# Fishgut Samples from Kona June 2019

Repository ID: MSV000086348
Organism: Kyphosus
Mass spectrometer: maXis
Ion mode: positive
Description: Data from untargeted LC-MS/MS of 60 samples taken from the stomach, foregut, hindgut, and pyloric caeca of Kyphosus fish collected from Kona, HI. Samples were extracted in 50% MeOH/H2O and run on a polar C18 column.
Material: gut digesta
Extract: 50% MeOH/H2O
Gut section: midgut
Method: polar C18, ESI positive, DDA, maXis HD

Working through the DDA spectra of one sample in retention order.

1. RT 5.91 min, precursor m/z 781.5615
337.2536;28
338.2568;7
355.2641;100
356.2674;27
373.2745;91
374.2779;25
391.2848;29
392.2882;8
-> Ion formula C48H77O8+; adduct and structure open. Estimated probability 1.00.
Annotated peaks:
337.2536 C24H33O+
355.2641 C24H35O2+
373.2745 C24H37O3+
391.2848 C24H39O4+

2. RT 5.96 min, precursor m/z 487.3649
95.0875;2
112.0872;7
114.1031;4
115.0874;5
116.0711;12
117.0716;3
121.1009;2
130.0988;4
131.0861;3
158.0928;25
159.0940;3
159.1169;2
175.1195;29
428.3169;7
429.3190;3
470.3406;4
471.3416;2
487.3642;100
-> Ion C28H47N4O3+, likely [M+H]+ of C28H46N4O3; structure open. Estimated probability 0.97.
Annotated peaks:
112.0872 C5H10N3+
114.1031 C5H12N3+
115.0874 C5H11N2O+
116.0711 C5H10NO2+
121.1009 C9H13+
131.0861 C10H11+
158.0928 C6H12N3O2+
159.1169 C12H15+
175.1195 C6H15N4O2+
428.3169 C27H42NO3+ (CH5N3 lost)
470.3406 C28H44N3O3+ (NH3 lost)
487.3642 C28H47N4O3+ precursor

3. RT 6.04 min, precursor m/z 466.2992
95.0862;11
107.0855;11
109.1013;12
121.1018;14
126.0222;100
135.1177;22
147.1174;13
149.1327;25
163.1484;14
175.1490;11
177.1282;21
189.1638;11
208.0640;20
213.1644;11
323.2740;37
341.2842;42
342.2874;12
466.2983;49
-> Ion formula C26H44NO4S+; adduct and structure open. Class: Steroids and steroid derivatives. Estimated probability 1.00.
Annotated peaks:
95.0862 C7H11+
107.0855 C8H11+
109.1013 C8H13+
121.1018 C9H13+
126.0222 C2H8NO3S+
135.1177 C10H15+
147.1174 C11H15+
149.1327 C11H17+
163.1484 C12H19+
175.1490 C13H19+
177.1282 C12H17O+
189.1638 C14H21+
208.0640 C7H14NO4S+
213.1644 C16H21+
323.2740 C24H35+
341.2842 C24H37O+
466.2983 C26H44NO4S+ precursor

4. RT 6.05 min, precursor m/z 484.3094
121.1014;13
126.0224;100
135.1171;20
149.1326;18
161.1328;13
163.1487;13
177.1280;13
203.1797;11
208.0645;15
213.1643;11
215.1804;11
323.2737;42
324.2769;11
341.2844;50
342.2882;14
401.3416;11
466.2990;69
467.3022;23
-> [M+H]+ of Taurolithocholic acid (C26H45NO5S); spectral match. CC(CCC(=O)NCCS(=O)(=O)O)C1CCC2C3CCC4CC(O)CCC4(C)C3CCC12C Alternative with the same formula: CC(CCC(=O)NCCS(=O)(=O)O)C1CCC2C3CCC4CCCCC4(C)C3CC(O)C12C.
Annotated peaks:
121.1014 C9H13+
126.0224 C2H8NO3S+
135.1171 C10H15+
149.1326 C11H17+
161.1328 C12H17+
163.1487 C12H19+
177.1280 C12H17O+
203.1797 C15H23+
208.0645 C7H14NO4S+
213.1643 C16H21+
215.1804 C16H23+
323.2737 C24H35+
341.2844 C24H37O+
466.2990 C26H44NO4S+ (H2O lost)

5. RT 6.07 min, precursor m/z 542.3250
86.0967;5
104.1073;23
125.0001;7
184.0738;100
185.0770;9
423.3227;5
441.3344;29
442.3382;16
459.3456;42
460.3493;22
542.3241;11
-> Lipid: LPC 20:5 (C28H48NO7P, [M+H]+).
Annotated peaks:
86.0967 C5H12N+
104.1073 C5H14NO+
125.0001 C2H6O4P+
184.0738 C5H15NO4P+
542.3241 C28H49NO7P+ precursor

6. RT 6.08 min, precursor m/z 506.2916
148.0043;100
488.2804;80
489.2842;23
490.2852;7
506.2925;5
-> Ion C26H45NNaO5S+, likely [M+Na]+ of C26H45NO5S; structure open. Estimated probability 1.00.
Annotated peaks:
488.2804 C26H43NNaO4S+ (H2O lost)
506.2925 C26H45NNaO5S+ precursor
Possible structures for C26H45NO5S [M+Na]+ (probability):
CC(CCC(=O)NCCS(=O)(=O)O)C1CCC2C3C(O)CC4CCCCC4(C)C3CCC12C 8%
CC(CCC(=O)NCCS(=O)(=O)O)C1CCC2C3CCC4CC(O)CCC4(C)C3CC(C)C12 4%
other 88%

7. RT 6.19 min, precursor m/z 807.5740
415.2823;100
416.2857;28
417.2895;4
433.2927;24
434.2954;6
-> Ion formula C48H80NaO8+; adduct and structure open. Estimated probability 1.00.
Annotated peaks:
415.2823 C24H40NaO4+
433.2927 C24H42NaO5+

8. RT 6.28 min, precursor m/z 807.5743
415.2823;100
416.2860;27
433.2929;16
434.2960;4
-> Ion formula C48H80NaO8+; adduct and structure open. Estimated probability 0.97.
Annotated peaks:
415.2823 C24H40NaO4+
433.2929 C24H42NaO5+

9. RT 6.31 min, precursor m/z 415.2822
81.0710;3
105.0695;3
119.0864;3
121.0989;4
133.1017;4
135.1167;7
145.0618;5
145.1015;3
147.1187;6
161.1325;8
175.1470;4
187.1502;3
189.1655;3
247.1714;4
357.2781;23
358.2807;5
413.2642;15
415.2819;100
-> Ion formula C24H40NaO4+; adduct and structure open. Possibly formed in the source. Estimated probability 1.00.
Annotated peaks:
81.0710 C6H9+
105.0695 C8H9+
119.0864 C9H11+
133.1017 C10H13+
135.1167 C10H15+
145.0618 C8H10NaO+
145.1015 C11H13+
161.1325 C12H17+
415.2819 C24H40NaO4+ precursor

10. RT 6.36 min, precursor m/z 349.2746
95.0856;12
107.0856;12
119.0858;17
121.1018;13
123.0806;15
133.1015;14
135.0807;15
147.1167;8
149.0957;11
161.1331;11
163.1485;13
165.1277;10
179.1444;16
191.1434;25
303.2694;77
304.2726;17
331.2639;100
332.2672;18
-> Level 3: related to the [M+H]+ ion of a known compound, CC1=C(CCC(C)CC(=O)O)C2(C)CCCC(C)(C)C2C(=O)C1, with +C2H4 (+28.0313 Da). Formula C22H36O3, [M+H]+. The link is tentative.
Annotated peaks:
95.0856 C7H11+
107.0856 C8H11+
119.0858 C9H11+
121.1018 C9H13+
123.0806 C8H11O+
133.1015 C10H13+
135.0807 C9H11O+
147.1167 C11H15+
149.0957 C10H13O+
161.1331 C12H17+
163.1485 C12H19+
165.1277 C11H17O+
179.1444 C12H19O+
191.1434 C13H19O+
303.2694 C21H35O+ (CH2O2 lost)
331.2639 C22H35O2+ (H2O lost)

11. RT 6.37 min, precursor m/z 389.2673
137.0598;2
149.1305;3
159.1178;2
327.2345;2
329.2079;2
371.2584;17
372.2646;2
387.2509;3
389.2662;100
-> Ion C22H38NaO4+, likely [M+Na]+ of C22H38O4; structure open. Estimated probability 0.81.
Annotated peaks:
137.0598 C8H9O2+
159.1178 C12H15+
329.2079 C19H30NaO3+ (C3H8O lost)
371.2584 C22H36NaO3+ (H2O lost)
389.2662 C22H38NaO4+ precursor

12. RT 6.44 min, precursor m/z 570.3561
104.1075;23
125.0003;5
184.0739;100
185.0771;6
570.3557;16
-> LPC 22:5, C30H52NO7P, [M+H]+; lysophosphatidylcholine by its class-specific fragments.
Annotated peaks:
104.1075 C5H14NO+
125.0003 C2H6O4P+
184.0739 C5H15NO4P+
570.3557 C30H53NO7P+ precursor
